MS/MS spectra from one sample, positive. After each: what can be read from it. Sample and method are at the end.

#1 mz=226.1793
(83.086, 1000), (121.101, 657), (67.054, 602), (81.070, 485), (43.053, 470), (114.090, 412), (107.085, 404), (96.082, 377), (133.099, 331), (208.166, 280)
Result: Composition C13H24NO2+; not identified further. Eluted at 8107 s.
Peaks:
- 121.101 = C9H13+
- 107.085 = C8H11+
- 83.086 = C6H11+
- 81.070 = C6H9+
- 67.054 = C5H7+
- 43.053 = C3H7+

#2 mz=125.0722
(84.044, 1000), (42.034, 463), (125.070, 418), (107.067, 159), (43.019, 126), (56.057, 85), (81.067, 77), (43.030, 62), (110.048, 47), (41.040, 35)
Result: Composition C6H9N2O+; not identified further. Eluted at 8119 s.
Peaks:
- 125.070 = precursor
- 84.044 = C4H6NO+
- 43.019 = C2H3O+
- 42.034 = C2H4N+

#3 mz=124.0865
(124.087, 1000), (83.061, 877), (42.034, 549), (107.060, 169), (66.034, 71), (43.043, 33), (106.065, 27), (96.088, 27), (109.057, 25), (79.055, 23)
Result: Composition C6H10N3+; not identified further. Eluted at 8161 s.
Peaks:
- 124.087 = precursor
- 107.060 = C6H7N2+
- 83.061 = C4H7N2+
- 66.034 = C4H4N+
- 42.034 = C2H4N+

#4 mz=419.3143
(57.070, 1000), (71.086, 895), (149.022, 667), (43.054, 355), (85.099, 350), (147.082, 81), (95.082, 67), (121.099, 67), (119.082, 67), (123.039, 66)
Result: Likely formula C26H42O4 ([M+H]+, ion C26H43O4+). Likely class: Benzene and substituted derivatives. Eluted at 8156 s.
Peaks:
- 149.022 = C8H5O3+
- 71.086 = C5H11+
- 57.070 = C4H9+
- 43.054 = C3H7+
Structure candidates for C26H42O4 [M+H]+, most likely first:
- 0.30 Diisononyl phthalate, CC(C)CCCCCCOC(=O)c1ccccc1C(=O)OCCCCCCC(C)C
- 0.08 Bis(3,5,5-trimethylhexyl) phthalate, CC(CCOC(=O)c1ccccc1C(=O)OCCC(C)CC(C)(C)C)CC(C)(C)C
- 0.62 none of these

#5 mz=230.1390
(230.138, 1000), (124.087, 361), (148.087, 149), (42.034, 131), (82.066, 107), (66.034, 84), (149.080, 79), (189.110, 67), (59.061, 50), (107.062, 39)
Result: Composition C12H16N5+; not identified further. Likely class: Diazines. Eluted at 8114 s.
Peaks:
- 230.138 = precursor
- 148.087 = C8H10N3+
- 124.087 = C6H10N3+
- 82.066 = C5H8N+
- 66.034 = C4H4N+
- 59.061 = C2H7N2+
- 42.034 = C2H4N+

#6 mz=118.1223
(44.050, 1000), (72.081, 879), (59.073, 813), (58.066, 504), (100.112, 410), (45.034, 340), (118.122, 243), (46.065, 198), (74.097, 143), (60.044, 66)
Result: C6H15NO, [M+H]+: N,N-Diethylethanolamine or an isomer (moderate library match). CCN(CC)CCO. (Organic nitrogen compounds > Organonitrogen compounds). Eluted at 8165 s.
Peaks:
- 118.122 = precursor
- 100.112 = C6H14N+
- 74.097 = C4H12N+
- 72.081 = C4H10N+
- 58.066 = C3H8N+
- 46.065 = C2H8N+
- 45.034 = C2H5O+
- 44.050 = C2H6N+

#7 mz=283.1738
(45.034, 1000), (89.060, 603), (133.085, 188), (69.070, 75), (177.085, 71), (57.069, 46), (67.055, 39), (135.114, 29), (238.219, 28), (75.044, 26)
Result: C12H26O7, seen as [M+H]+; assigned to Hexaethylene glycol, OCCOCCOCCOCCOCCOCCO. Eluted at 8188 s.
Peaks:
- 133.085 = C6H13O3+ (piece *CCOCCOCCO)
- 89.060 = C4H9O2+ (piece *CCOCCO)
- 69.070 = C5H9+
- 57.069 = C4H9+
- 45.034 = C2H5O+
Structure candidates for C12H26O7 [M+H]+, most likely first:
- 0.95 Hexaethylene glycol, OCCOCCOCCOCCOCCOCCO
- 0.05 none of these

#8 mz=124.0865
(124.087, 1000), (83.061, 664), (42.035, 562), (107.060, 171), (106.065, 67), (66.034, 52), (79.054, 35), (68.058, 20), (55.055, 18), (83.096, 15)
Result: Composition C6H10N3+; not identified further. Eluted at 8128 s.
Peaks:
- 124.087 = precursor
- 107.060 = C6H7N2+
- 83.061 = C4H7N2+
- 66.034 = C4H4N+
- 42.035 = C2H4N+

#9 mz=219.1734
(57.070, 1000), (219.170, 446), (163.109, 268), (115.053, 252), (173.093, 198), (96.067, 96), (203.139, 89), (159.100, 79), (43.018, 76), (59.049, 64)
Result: Likely formula C15H22O ([M+H]+, ion C15H23O+). Eluted at 8179 s.
Peaks:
- 115.053 = C9H7+
- 59.049 = C3H7O+
- 57.070 = C4H9+
- 43.018 = C2H3O+
Structure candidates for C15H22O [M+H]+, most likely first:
- 0.13 3,5-Di-tert-butylbenzaldehyde, CC(C)(C)c1cc(C=O)cc(C(C)(C)C)c1
- 0.87 none of these

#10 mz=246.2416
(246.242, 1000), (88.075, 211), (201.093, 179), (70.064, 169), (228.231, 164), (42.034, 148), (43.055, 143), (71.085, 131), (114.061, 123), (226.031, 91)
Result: Composition C14H32NO2+; not identified further. Eluted at 8152 s.
Peaks:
- 246.242 = precursor
- 228.231 = C14H30NO+
- 88.075 = C4H10NO+
- 71.085 = C5H11+
- 43.055 = C3H7+
- 42.034 = C2H4N+
Structure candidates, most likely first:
- 0.30 Myristic acid, CCCCCCCCCCCCCC(=O)O as [M+NH4]+
- 0.24 2-[decyl(2-hydroxyethyl)amino]ethanol, CCCCCCCCCCN(CCO)CCO as [M+H]+
- 0.46 none of these

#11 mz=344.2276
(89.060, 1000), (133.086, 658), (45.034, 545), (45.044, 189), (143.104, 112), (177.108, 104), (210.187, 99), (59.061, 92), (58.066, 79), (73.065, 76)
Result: C14H30O8, seen as [M+NH4]+; assigned to heptaethylene glycol, OCCOCCOCCOCCOCCOCCOCCO. Likely class: Organooxygen compounds. Eluted at 8152 s.
Peaks:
- 133.086 = C6H13O3+ (piece *CCOCCOCCO)
- 89.060 = C4H9O2+ (piece *CCOCCO)
- 73.065 = C4H9O+
- 45.034 = C2H5O+
Structure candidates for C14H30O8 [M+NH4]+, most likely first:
- 0.94 heptaethylene glycol, OCCOCCOCCOCCOCCOCCOCCO
- 0.06 none of these

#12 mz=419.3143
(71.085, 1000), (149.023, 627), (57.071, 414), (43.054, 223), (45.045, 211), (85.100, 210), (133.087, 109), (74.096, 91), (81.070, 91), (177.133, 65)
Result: Likely formula C26H42O4 ([M+H]+, ion C26H43O4+). Likely class: Benzene and substituted derivatives. Eluted at 8165 s.
Peaks:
- 149.023 = C8H5O3+
- 85.100 = C6H13+
- 81.070 = C6H9+
- 71.085 = C5H11+
- 43.054 = C3H7+
Structure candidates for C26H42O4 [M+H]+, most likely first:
- 0.30 Diisononyl phthalate, CC(C)CCCCCCOC(=O)c1ccccc1C(=O)OCCCCCCC(C)C
- 0.08 Bis(3,5,5-trimethylhexyl) phthalate, CC(CCOC(=O)c1ccccc1C(=O)OCCC(C)CC(C)(C)C)CC(C)(C)C
- 0.62 none of these

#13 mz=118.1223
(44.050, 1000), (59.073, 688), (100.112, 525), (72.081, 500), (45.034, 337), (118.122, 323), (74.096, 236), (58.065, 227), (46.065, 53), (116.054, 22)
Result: Putatively N,N-Diethylethanolamine (C6H15NO, [M+H]+): CCN(CC)CCO. Eluted at 8167 s.
Peaks:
- 118.122 = precursor
- 100.112 = C6H14N+
- 74.096 = C4H12N+
- 72.081 = C4H10N+
- 58.065 = C3H8N+
- 46.065 = C2H8N+
- 45.034 = C2H5O+
- 44.050 = C2H6N+

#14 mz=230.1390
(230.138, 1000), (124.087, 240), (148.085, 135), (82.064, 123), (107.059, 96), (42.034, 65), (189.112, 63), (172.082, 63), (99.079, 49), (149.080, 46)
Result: Composition C12H16N5+; not identified further. Likely class: Diazines. Eluted at 8179 s.
Peaks:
- 230.138 = precursor
- 189.112 = C10H13N4+
- 124.087 = C6H10N3+
- 82.064 = C5H8N+
- 42.034 = C2H4N+

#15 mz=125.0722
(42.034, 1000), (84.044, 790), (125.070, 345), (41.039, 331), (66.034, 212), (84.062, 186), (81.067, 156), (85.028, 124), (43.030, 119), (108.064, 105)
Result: Composition C6H9N2O+; not identified further. Eluted at 8121 s.
Peaks:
- 125.070 = precursor
- 84.044 = C4H6NO+
- 66.034 = C4H4N+
- 42.034 = C2H4N+
- 41.039 = C3H5+

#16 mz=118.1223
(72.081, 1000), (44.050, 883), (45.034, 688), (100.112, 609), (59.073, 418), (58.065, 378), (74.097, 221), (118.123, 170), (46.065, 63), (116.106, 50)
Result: C6H15NO, seen as [M+H]+. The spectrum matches N,N-Diethylethanolamine, CCN(CC)CCO (MSI level 2). Class: Organic nitrogen compounds > Organonitrogen compounds. Eluted at 8134 s.
Peaks:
- 118.123 = precursor
- 100.112 = C6H14N+
- 74.097 = C4H12N+
- 72.081 = C4H10N+
- 58.065 = C3H8N+
- 46.065 = C2H8N+
- 45.034 = C2H5O+
- 44.050 = C2H6N+

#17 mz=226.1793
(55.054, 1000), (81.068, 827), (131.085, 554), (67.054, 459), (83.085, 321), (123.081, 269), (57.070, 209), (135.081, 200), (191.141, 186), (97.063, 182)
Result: Composition C13H24NO2+; not identified further. Eluted at 8149 s.
Peaks:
- 191.141 = C13H19O+
- 131.085 = C10H11+
- 123.081 = C8H11O+
- 83.085 = C6H11+
- 67.054 = C5H7+
- 57.070 = C4H9+
- 55.054 = C4H7+

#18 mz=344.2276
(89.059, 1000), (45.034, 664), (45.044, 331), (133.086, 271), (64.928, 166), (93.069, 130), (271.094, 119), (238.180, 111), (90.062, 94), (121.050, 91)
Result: C14H30O8, seen as [M+NH4]+; assigned to heptaethylene glycol, OCCOCCOCCOCCOCCOCCOCCO. Likely class: Organooxygen compounds. Eluted at 8148 s.
Peaks:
- 133.086 = C6H13O3+ (piece *CCOCCOCCO)
- 121.050 = C4H9O4+
- 93.069 = C7H9+
- 89.059 = C4H9O2+ (piece *CCOCCO)
- 45.034 = C2H5O+
Structure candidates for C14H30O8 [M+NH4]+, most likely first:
- 0.93 heptaethylene glycol, OCCOCCOCCOCCOCCOCCOCCO
- 0.07 none of these

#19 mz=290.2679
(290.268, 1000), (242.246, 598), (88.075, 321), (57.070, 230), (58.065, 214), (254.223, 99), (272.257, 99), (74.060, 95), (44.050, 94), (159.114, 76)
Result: Composition C16H36NO3+; not identified further. Eluted at 8140 s.
Peaks:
- 290.268 = precursor
- 272.257 = C16H34NO2+
- 242.246 = C15H32NO+
- 88.075 = C4H10NO+
- 74.060 = C3H8NO+
- 58.065 = C3H8N+
- 57.070 = C4H9+
- 44.050 = C2H6N+

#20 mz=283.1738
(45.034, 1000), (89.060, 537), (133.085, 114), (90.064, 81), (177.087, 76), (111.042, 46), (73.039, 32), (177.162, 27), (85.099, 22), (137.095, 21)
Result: C12H26O7, seen as [M+H]+; assigned to Hexaethylene glycol, OCCOCCOCCOCCOCCOCCO. Likely class: Organooxygen compounds. Eluted at 8122 s.
Peaks:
- 133.085 = C6H13O3+ (piece *CCOCCOCCO)
- 89.060 = C4H9O2+ (piece *CCOCCO)
- 45.034 = C2H5O+
Structure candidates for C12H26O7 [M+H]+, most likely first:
- 0.95 Hexaethylene glycol, OCCOCCOCCOCCOCCOCCO
- 0.05 none of these

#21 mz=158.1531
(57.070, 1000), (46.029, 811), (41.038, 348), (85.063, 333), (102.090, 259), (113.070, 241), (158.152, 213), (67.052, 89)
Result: Likely formula C9H19NO ([M+H]+, ion C9H20NO+). Likely class: Carboxylic acids and derivatives. Eluted at 8117 s.
Peaks:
- 158.152 = precursor
- 102.090 = C5H12NO+
- 57.070 = C4H9+
- 46.029 = CH4NO+
- 41.038 = C3H5+

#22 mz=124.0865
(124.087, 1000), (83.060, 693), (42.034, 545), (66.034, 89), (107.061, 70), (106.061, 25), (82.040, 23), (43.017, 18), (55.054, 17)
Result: Composition C6H10N3+; not identified further. Eluted at 8130 s.
Peaks:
- 124.087 = precursor
- 107.061 = C6H7N2+
- 83.060 = C4H7N2+
- 66.034 = C4H4N+
- 42.034 = C2H4N+

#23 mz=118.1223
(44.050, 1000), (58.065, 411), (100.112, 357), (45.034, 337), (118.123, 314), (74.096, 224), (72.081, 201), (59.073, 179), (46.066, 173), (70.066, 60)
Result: C6H15NO, seen as [M+H]+. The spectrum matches N,N-Diethylethanolamine, CCN(CC)CCO (MSI level 2). Belongs to Organic nitrogen compounds / Organonitrogen compounds. Eluted at 8132 s.
Peaks:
- 118.123 = precursor
- 100.112 = C6H14N+
- 74.096 = C4H12N+
- 72.081 = C4H10N+
- 70.066 = C4H8N+
- 58.065 = C3H8N+
- 46.066 = C2H8N+
- 45.034 = C2H5O+
- 44.050 = C2H6N+

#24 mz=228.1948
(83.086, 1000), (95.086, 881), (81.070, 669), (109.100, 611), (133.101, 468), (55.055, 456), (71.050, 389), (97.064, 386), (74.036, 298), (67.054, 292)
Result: Composition C13H26NO2+; not identified further. Eluted at 8138 s.
Peaks:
- 133.101 = C10H13+
- 97.064 = C6H9O+
- 95.086 = C7H11+
- 83.086 = C6H11+
- 81.070 = C6H9+
- 67.054 = C5H7+
- 55.055 = C4H7+

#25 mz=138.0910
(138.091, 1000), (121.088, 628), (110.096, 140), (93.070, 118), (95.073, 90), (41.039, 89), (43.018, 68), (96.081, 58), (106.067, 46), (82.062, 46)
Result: Likely formula C8H11NO ([M+H]+, ion C8H12NO+). Eluted at 8168 s.
Peaks:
- 138.091 = precursor
- 121.088 = C8H11N+•
- 110.096 = C7H12N+
- 96.081 = C6H10N+
- 93.070 = C7H9+
- 43.018 = C2H3O+
- 41.039 = C3H5+
Structure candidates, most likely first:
- 0.25 2,4,6-Trimethylpyridine 1-oxide, Cc1cc(C)[n+]([O-])c(C)c1 as [M+H]+
- 0.13 1-hydroxy-2,4,5-trimethylpyridin-1-ium, Cc1cc(C)[n+](O)cc1C as [M]+
- 0.09 1-hydroxy-2,3,6-trimethylpyridin-1-ium, Cc1ccc(C)[n+](O)c1C as [M]+
- 0.07 1-hydroxy-2,3,4-trimethylpyridin-1-ium, Cc1cc[n+](O)c(C)c1C as [M]+
- 0.04 2,3,5-trimethyl-1-oxidopyridin-1-ium, Cc1cc(C)c(C)[n+]([O-])c1 as [M+H]+
- 0.42 none of these

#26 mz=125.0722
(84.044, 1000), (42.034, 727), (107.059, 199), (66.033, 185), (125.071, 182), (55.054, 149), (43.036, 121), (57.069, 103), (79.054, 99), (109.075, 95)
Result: Composition C6H9N2O+; not identified further. Eluted at 8157 s.
Peaks:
- 125.071 = precursor
- 107.059 = C6H7N2+
- 84.044 = C4H6NO+
- 66.033 = C4H4N+
- 57.069 = C4H9+
- 55.054 = C4H7+
- 42.034 = C2H4N+

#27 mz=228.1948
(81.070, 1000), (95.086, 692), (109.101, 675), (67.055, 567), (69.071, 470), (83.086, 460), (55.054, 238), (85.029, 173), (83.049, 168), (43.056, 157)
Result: Composition C13H26NO2+; not identified further. Eluted at 8173 s.
Peaks:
- 109.101 = C8H13+
- 95.086 = C7H11+
- 85.029 = C4H5O2+
- 83.086 = C6H11+
- 83.049 = C5H7O+
- 81.070 = C6H9+
- 69.071 = C5H9+
- 67.055 = C5H7+
- 55.054 = C4H7+

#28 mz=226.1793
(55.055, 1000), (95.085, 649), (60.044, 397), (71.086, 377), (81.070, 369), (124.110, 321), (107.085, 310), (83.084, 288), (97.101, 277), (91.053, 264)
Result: Composition C13H24NO2+; not identified further. Eluted at 8185 s.
Peaks:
- 107.085 = C8H11+
- 97.101 = C7H13+
- 95.085 = C7H11+
- 81.070 = C6H9+
- 71.086 = C5H11+
- 60.044 = C2H6NO+
- 55.055 = C4H7+

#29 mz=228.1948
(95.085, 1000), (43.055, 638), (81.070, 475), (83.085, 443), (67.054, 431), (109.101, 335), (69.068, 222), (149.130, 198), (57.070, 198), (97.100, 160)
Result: Composition C13H26NO2+; not identified further. Eluted at 8138 s.
Peaks:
- 109.101 = C8H13+
- 95.085 = C7H11+
- 83.085 = C6H11+
- 81.070 = C6H9+
- 67.054 = C5H7+
- 57.070 = C4H9+
- 43.055 = C3H7+

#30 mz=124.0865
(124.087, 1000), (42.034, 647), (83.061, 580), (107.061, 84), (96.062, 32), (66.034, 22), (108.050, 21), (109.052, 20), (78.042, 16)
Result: Composition C6H10N3+; not identified further. Eluted at 8163 s.
Peaks:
- 124.087 = precursor
- 107.061 = C6H7N2+
- 83.061 = C4H7N2+
- 42.034 = C2H4N+

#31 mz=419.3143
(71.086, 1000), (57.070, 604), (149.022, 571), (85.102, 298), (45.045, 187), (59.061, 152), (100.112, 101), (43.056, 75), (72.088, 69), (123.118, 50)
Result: C26H42O4, seen as [M+H]+. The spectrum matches Bis(3,5,5-trimethylhexyl) phthalate, O(CCC(C)CC(C)(C)C)C(=O)c1ccccc1C(=O)OCCC(C)CC(C)(C)C (MSI level 2). The spectrum does not separate it from Diisononyl phthalate (CC(C)CCCCCCOC(=O)c1ccccc1C(=O)OCCCCCCC(C)C). Eluted at 8113 s.
Peaks:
- 149.022 = C8H5O3+
- 85.102 = C6H13+
- 71.086 = C5H11+
- 57.070 = C4H9+

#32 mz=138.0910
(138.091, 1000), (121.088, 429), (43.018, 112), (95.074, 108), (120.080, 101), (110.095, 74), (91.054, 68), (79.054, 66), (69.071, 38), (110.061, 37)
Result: Likely formula C8H11NO ([M+H]+, ion C8H12NO+). Eluted at 8169 s.
Peaks:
- 138.091 = precursor
- 121.088 = C8H11N+•
- 120.080 = C8H10N+
- 110.095 = C7H12N+
- 91.054 = C7H7+
- 79.054 = C6H7+
- 43.018 = C2H3O+
Structure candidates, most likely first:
- 0.25 2,4,6-Trimethylpyridine 1-oxide, Cc1cc(C)[n+]([O-])c(C)c1 as [M+H]+
- 0.13 1-hydroxy-2,4,5-trimethylpyridin-1-ium, Cc1cc(C)[n+](O)cc1C as [M]+
- 0.09 1-hydroxy-2,3,6-trimethylpyridin-1-ium, Cc1ccc(C)[n+](O)c1C as [M]+
- 0.07 1-hydroxy-2,3,4-trimethylpyridin-1-ium, Cc1cc[n+](O)c(C)c1C as [M]+
- 0.04 2,3,5-trimethyl-1-oxidopyridin-1-ium, Cc1cc(C)c(C)[n+]([O-])c1 as [M+H]+
- 0.42 none of these

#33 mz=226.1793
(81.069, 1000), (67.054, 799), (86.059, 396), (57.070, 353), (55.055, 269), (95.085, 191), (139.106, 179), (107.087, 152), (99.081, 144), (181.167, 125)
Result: Likely formula C13H23NO2 ([M+H]+, ion C13H24NO2+). Eluted at 8141 s.
Peaks:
- 99.081 = C6H11O+
- 95.085 = C7H11+
- 86.059 = C4H8NO+
- 81.069 = C6H9+
- 67.054 = C5H7+
- 57.070 = C4H9+
- 55.055 = C4H7+

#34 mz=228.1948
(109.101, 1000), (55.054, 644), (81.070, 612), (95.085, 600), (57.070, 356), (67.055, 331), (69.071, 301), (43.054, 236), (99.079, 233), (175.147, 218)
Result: Composition C13H26NO2+; not identified further. Eluted at 8105 s.
Peaks:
- 109.101 = C8H13+
- 99.079 = C6H11O+
- 95.085 = C7H11+
- 81.070 = C6H9+
- 69.071 = C5H9+
- 67.055 = C5H7+
- 57.070 = C4H9+
- 55.054 = C4H7+
- 43.054 = C3H7+

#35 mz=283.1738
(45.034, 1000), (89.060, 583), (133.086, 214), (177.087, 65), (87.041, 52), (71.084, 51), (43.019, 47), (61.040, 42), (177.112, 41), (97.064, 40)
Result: C12H26O7, seen as [M+H]+; assigned to Hexaethylene glycol, OCCOCCOCCOCCOCCOCCO. Likely class: Organooxygen compounds. Eluted at 8187 s.
Peaks:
- 177.112 = C8H17O4+ (piece *CCOCCOCCOCCO)
- 133.086 = C6H13O3+ (piece *CCOCCOCCO)
- 97.064 = C6H9O+
- 89.060 = C4H9O2+ (piece *CCOCCO)
- 45.034 = C2H5O+
Structure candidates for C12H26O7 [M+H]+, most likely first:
- 0.95 Hexaethylene glycol, OCCOCCOCCOCCOCCOCCO
- 0.05 none of these

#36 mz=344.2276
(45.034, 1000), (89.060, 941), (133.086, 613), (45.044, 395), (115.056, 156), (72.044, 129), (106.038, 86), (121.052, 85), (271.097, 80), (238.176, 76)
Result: C14H30O8, seen as [M+NH4]+; assigned to heptaethylene glycol, OCCOCCOCCOCCOCCOCCOCCO. Eluted at 8110 s.
Peaks:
- 133.086 = C6H13O3+ (piece *CCOCCOCCO)
- 89.060 = C4H9O2+ (piece *CCOCCO)
- 45.034 = C2H5O+
Structure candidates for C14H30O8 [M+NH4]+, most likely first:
- 0.94 heptaethylene glycol, OCCOCCOCCOCCOCCOCCOCCO
- 0.06 none of these

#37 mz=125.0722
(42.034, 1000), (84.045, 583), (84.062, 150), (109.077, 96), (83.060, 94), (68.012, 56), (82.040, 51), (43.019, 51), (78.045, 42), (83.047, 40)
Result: Composition C6H9N2O+; not identified further. Eluted at 8129 s.
Peaks:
- 84.045 = C4H6NO+
- 83.060 = C4H7N2+
- 68.012 = C3H2NO+
- 43.019 = C2H3O+
- 42.034 = C2H4N+

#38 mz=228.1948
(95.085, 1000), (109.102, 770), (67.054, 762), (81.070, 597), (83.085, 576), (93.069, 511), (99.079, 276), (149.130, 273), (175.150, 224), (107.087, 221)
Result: Composition C13H26NO2+; not identified further. Eluted at 8171 s.
Peaks:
- 109.102 = C8H13+
- 99.079 = C6H11O+
- 95.085 = C7H11+
- 93.069 = C7H9+
- 83.085 = C6H11+
- 81.070 = C6H9+
- 67.054 = C5H7+

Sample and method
Sample origin: Homo sapiens
MS platform: 6545 Q-TOF LC/MS
Data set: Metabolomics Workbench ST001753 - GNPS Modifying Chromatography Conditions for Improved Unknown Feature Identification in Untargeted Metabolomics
